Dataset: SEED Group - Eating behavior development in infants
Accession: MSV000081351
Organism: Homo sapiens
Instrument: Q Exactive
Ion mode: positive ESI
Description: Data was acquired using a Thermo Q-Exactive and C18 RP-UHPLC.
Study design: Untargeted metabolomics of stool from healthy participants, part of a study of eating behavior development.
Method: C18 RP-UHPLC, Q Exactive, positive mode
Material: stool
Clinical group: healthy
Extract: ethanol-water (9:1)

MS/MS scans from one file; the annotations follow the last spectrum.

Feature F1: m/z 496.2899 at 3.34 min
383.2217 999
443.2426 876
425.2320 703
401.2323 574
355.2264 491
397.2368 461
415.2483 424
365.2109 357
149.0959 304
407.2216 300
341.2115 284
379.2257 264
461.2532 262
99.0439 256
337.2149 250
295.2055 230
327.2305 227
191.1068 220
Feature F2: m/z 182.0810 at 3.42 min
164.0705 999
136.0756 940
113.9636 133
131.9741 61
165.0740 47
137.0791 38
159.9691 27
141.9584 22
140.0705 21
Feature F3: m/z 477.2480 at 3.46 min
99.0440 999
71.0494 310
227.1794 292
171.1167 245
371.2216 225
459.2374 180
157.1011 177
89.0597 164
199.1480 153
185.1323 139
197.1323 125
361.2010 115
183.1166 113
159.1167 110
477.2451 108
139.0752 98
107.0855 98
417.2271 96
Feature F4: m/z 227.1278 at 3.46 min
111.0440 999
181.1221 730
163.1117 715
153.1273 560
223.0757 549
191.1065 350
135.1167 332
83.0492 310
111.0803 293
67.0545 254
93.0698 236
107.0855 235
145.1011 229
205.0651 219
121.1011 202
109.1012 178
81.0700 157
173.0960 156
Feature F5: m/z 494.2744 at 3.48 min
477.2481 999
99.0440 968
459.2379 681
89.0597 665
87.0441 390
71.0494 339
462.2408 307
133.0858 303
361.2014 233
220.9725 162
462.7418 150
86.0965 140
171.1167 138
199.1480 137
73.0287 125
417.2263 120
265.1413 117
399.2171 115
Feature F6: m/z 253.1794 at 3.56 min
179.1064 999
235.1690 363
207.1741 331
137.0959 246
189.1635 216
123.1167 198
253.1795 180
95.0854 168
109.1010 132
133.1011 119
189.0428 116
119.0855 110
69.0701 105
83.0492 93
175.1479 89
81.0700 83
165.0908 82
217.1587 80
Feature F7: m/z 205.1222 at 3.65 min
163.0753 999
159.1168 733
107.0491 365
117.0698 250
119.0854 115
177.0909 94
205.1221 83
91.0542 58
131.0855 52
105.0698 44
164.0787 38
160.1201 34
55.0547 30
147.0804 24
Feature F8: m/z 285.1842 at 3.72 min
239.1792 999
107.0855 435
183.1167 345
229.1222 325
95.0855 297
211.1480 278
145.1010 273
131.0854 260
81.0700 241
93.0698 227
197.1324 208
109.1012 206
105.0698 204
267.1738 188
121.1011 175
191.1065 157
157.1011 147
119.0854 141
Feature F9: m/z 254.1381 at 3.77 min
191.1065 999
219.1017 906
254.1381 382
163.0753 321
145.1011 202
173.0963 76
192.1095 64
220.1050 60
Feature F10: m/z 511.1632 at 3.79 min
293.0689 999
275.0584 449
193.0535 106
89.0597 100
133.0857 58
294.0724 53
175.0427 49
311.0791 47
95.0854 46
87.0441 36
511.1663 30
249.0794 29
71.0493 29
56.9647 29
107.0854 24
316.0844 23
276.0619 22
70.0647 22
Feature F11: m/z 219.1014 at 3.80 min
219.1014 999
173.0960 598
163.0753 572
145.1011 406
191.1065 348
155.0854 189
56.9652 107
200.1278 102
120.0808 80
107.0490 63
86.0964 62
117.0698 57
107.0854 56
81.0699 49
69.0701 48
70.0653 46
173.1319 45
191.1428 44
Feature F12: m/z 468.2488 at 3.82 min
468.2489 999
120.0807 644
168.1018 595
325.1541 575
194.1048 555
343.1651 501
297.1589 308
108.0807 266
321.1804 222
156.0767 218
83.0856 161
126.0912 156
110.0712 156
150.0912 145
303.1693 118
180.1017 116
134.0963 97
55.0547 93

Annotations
F1 (496.2899): Likely formula C26H38O8 ([M+NH4]+, ion C26H42NO8+).
Annotated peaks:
99.0439 C5H7O2+
149.0959 C10H13O+
191.1068 C12H15O2+
327.2305 C22H31O2+
337.2149 C23H29O2+
355.2264 C23H31O3+
365.2109 C24H29O3+
379.2257 C25H31O3+
383.2217 C24H31O4+
397.2368 C25H33O4+ loss of CH9NO4
401.2323 C24H33O5+ loss of C2H9NO3
407.2216 C26H31O4+ loss of H11NO4
415.2483 C25H35O5+ loss of CH7NO3
425.2320 C26H33O5+ loss of H9NO3
443.2426 C26H35O6+ loss of 2 H2O + NH3
461.2532 C26H37O7+ loss of H2O + NH3
Candidates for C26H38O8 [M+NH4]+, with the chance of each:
0.11 C=C1CC2C(C)(CCC(=O)O)C(C(C)(C)O)CCC2(C)C2C(=O)OC(C)(C(=O)OC)C(=O)C12C
0.06 C=C1CC2C(C)(CCC(=O)O)C(C(C)(C)O)CCC2(C)C2(C(=O)OC)C(=O)C(C)(O)C(=O)C12C
0.83 other
F2 (182.0810): Likely formula C9H11NO3 ([M+H]+, ion C9H12NO3+).
Annotated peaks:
136.0756 C8H10NO+ loss of CH2O2
164.0705 C9H10NO2+ loss of H2O
F3 (477.2480): Composition C26H37O8+; not identified further.
Annotated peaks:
71.0494 C4H7O+
89.0597 C4H9O2+
99.0440 C5H7O2+
107.0855 C8H11+
139.0752 C8H11O2+
157.1011 C12H13+
159.1167 C12H15+
171.1167 C13H15+
183.1166 C14H15+
185.1323 C14H17+
197.1323 C15H17+
199.1480 C15H19+
227.1794 C17H23+
361.2010 C21H29O5+
371.2216 C23H31O4+
417.2271 C24H33O6+ loss of C2H4O2
459.2374 C26H35O7+ loss of H2O
477.2451 C26H37O8+ (precursor)
F4 (227.1278): Composition C12H19O4+; not identified further.
Annotated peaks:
67.0545 C5H7+
81.0700 C6H9+
83.0492 C5H7O+
93.0698 C7H9+
107.0855 C8H11+
109.1012 C8H13+
111.0440 C6H7O2+
111.0803 C7H11O+
121.1011 C9H13+
135.1167 C10H15+ loss of C2H4O4
145.1011 C11H13+ loss of CH6O4
153.1273 C10H17O+ loss of C2H2O3
163.1117 C11H15O+ loss of CH2O2 + H2O
173.0960 C12H13O+ loss of 3 H2O
181.1221 C11H17O2+ loss of CH2O2
191.1065 C12H15O2+ loss of 2 H2O
F5 (494.2744): Likely formula C26H36O8 ([M+NH4]+, ion C26H40NO8+).
Annotated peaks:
71.0494 C4H7O+
73.0287 C3H5O2+
87.0441 C4H7O2+
89.0597 C4H9O2+
99.0440 C5H7O2+
171.1167 C13H15+
199.1480 C15H19+
361.2014 C21H29O5+
399.2171 C24H31O5+ loss of C2H9NO3
417.2263 C24H33O6+ loss of C2H7NO2
459.2379 C26H35O7+ loss of H2O + NH3
477.2481 C26H37O8+ loss of NH3
F6 (253.1794): Likely formula C15H24O3 ([M+H]+, ion C15H25O3+).
Annotated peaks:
69.0701 C5H9+
81.0700 C6H9+
83.0492 C5H7O+
95.0854 C7H11+
109.1010 C8H13+
119.0855 C9H11+
123.1167 C9H15+
137.0959 C9H13O+
165.0908 C10H13O2+ loss of C5H12O
175.1479 C13H19+ loss of C2H6O3
179.1064 C11H15O2+ loss of C4H10O
189.1635 C14H21+ loss of CH2O2 + H2O
207.1741 C14H23O+ loss of CH2O2
217.1587 C15H21O+ loss of 2 H2O
235.1690 C15H23O2+ loss of H2O
253.1795 C15H25O3+ (precursor)
F7 (205.1222): Composition C13H17O2+; not identified further. Likely class: Phenylpropanoic acids.
Annotated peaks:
91.0542 C7H7+
105.0698 C8H9+
107.0491 C7H7O+ loss of C6H10O
117.0698 C9H9+ loss of C4H8O2
119.0854 C9H11+ loss of C4H6O2
131.0855 C10H11+ loss of C3H6O2
159.1168 C12H15+ loss of CH2O2
163.0753 C10H11O2+ loss of C3H6
177.0909 C11H13O2+ loss of C2H4
205.1221 C13H17O2+ (precursor)
F8 (285.1842): No confident match or formula.
F9 (254.1381): C13H16O4, seen as [M+NH4]+; assigned to Ibuprofen carboxy acid, CC(Cc1ccc(C(C)C(=O)O)cc1)C(=O)O. Likely class: Phenylpropanoic acids.
Annotated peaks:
145.1011 C11H13+
163.0753 C10H11O2+ loss of C3H9NO2
173.0963 C12H13O+ loss of CH7NO3
191.1065 C12H15O2+ loss of CH5NO2
219.1017 C13H15O3+ loss of H2O + NH3
254.1381 C13H20NO4+ (precursor)
Candidates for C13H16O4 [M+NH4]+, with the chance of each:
0.92 Ibuprofen carboxy acid, CC(Cc1ccc(C(C)C(=O)O)cc1)C(=O)O
0.08 other
F10 (511.1632): Unknown.
F11 (219.1014): Precursor ion composition C13H15O3+; no structure assigned. May be an in-source fragment of F9.
Annotated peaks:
69.0701 C5H9+
81.0699 C6H9+
107.0490 C7H7O+
107.0854 C8H11+
117.0698 C9H9+
145.1011 C11H13+ loss of C2H2O3
155.0854 C12H11+ loss of CH2O2 + H2O
163.0753 C10H11O2+ loss of C3H4O
173.0960 C12H13O+ loss of CH2O2
191.1065 C12H15O2+ loss of CO
219.1014 C13H15O3+ (precursor)
F12 (468.2488): Ion formula probably C26H34N3O5+.
Annotated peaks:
55.0547 C4H7+
83.0856 C6H11+
108.0807 C7H10N+
110.0712 C5H8N3+
120.0807 C8H10N+
126.0912 C7H12NO+
134.0963 C9H12N+
150.0912 C9H12NO+
156.0767 C6H10N3O2+
168.1018 C9H14NO2+
180.1017 C10H14NO2+
194.1048 C10H14N2O2+•
297.1589 C18H21N2O2+
303.1693 C17H23N2O3+
321.1804 C17H25N2O4+
325.1541 C19H21N2O3+
343.1651 C19H23N2O4+
468.2489 C26H34N3O5+ (precursor)
